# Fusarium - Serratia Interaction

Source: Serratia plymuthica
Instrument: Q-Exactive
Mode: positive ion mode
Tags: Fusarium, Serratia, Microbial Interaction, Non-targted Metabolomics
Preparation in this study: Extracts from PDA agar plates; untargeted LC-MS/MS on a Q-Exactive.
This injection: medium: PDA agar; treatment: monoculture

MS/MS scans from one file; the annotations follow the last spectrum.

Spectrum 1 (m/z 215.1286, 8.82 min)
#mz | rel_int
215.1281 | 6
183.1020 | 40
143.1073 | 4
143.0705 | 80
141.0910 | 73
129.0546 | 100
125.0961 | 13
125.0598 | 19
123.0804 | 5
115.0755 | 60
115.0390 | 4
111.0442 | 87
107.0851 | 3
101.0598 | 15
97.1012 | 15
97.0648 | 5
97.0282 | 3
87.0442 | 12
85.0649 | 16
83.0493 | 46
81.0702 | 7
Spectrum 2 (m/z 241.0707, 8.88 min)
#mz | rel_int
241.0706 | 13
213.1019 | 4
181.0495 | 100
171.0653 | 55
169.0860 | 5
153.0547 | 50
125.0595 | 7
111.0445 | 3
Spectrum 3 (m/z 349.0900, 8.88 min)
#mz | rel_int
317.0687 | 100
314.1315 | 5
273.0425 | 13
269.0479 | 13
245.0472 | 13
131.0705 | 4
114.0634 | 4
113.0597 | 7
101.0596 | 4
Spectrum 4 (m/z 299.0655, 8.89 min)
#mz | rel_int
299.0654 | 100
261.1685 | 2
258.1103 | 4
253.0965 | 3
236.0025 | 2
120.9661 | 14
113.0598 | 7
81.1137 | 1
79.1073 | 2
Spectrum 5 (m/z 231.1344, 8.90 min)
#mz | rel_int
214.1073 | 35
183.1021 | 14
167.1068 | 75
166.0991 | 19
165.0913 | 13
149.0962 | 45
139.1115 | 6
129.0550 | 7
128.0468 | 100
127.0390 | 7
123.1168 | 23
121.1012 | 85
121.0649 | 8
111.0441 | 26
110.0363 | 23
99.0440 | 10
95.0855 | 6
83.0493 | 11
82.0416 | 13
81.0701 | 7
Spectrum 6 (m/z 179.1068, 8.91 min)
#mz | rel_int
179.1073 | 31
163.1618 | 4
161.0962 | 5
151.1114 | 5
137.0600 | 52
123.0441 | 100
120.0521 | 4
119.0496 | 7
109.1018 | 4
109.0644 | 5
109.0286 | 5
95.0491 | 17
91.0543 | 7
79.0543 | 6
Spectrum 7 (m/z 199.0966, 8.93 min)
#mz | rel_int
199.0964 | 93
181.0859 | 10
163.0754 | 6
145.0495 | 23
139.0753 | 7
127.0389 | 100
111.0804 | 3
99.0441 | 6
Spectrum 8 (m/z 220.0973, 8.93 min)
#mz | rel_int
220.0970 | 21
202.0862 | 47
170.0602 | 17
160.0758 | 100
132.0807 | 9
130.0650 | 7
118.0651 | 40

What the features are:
1 (215.1286): Composition C11H19O4+; not identified further.
Peak formulas, by exact mass: 215.1281 precursor; 183.1020 C10H15O3+ (CH4O lost); 143.0705 C7H11O3+ (C4H8O lost); 141.0910 C8H13O2+ (C3H6O2 lost); 129.0546 C6H9O3+ (C5H10O lost); 125.0961 C8H13O+ (C3H6O3 lost); 125.0598 C7H9O2+ (C4H10O2 lost); 123.0804 C8H11O+ (C3H8O3 lost); 115.0755 C6H11O2+; 115.0390 C5H7O3+; 111.0442 C6H7O2+; 101.0598 C5H9O2+; 97.1012 C7H13+; 97.0648 C6H9O+; 87.0442 C4H7O2+; 85.0649 C5H9O+; 83.0493 C5H7O+; 81.0702 C6H9+
2 (241.0707): C11H13O6+; most likely C11H12O6 as [M+H]+. No structure assigned.
Peak formulas, by exact mass: 241.0706 precursor; 181.0495 C9H9O4+ (C2H4O2 lost); 171.0653 C8H11O4+ (C3H2O2 lost); 169.0860 C9H13O3+ (C2O3 lost); 153.0547 C8H9O3+ (C3H4O3 lost); 125.0595 C7H9O2+
3 (349.0900): Not annotated.
4 (299.0655): No annotation.
5 (231.1344): C10H19N2O4+; most likely C10H15NO4 as [M+NH4]+. No structure assigned.
Peak formulas, by exact mass: 214.1073 C10H16NO4+ (NH3 lost); 139.1115 C9H15O+ (CH4N2O3 lost); 129.0550 C6H9O3+; 127.0390 C6H7O3+; 123.1168 C9H15+; 121.1012 C9H13+; 121.0649 C8H9O+; 111.0441 C6H7O2+; 110.0363 C6H6O2+•; 99.0440 C5H7O2+; 95.0855 C7H11+; 83.0493 C5H7O+; 81.0701 C6H9+
6 (179.1068): Composition C11H15O2+; not identified further.
Peak formulas, by exact mass: 179.1073 precursor; 161.0962 C11H13O+ (H2O lost); 151.1114 C10H15O+ (CO lost); 137.0600 C8H9O2+ (C3H6 lost); 123.0441 C7H7O2+ (C4H8 lost); 119.0496 C8H7O+ (C3H8O lost); 109.1018 C8H13+ (C3H2O2 lost); 109.0644 C7H9O+ (C4H6O lost); 109.0286 C6H5O2+ (C5H10 lost); 95.0491 C6H7O+ (C5H8O lost); 91.0543 C7H7+ (C4H8O2 lost); 79.0543 C6H7+
7 (199.0966): C10H15O4+; most likely C10H14O4 as [M+H]+. No structure assigned.
Peak formulas, by exact mass: 199.0964 precursor; 181.0859 C10H13O3+ (H2O lost); 163.0754 C10H11O2+ (2 H2O lost); 145.0495 C6H9O4+ (C4H6 lost); 139.0753 C8H11O2+ (C2H4O2 lost); 127.0389 C6H7O3+ (C4H8O lost); 99.0441 C5H7O2+
8 (220.0973): Composition C12H14NO3+; not identified further. Class: Indoles and derivatives.
Peak formulas, by exact mass: 220.0970 precursor; 202.0862 C12H12NO2+ (H2O lost); 170.0602 C11H8NO+ (CH6O2 lost); 160.0758 C10H10NO+ (C2H4O2 lost); 132.0807 C9H10N+ (C3H4O3 lost); 130.0650 C9H8N+ (C3H6O3 lost); 118.0651 C8H8N+
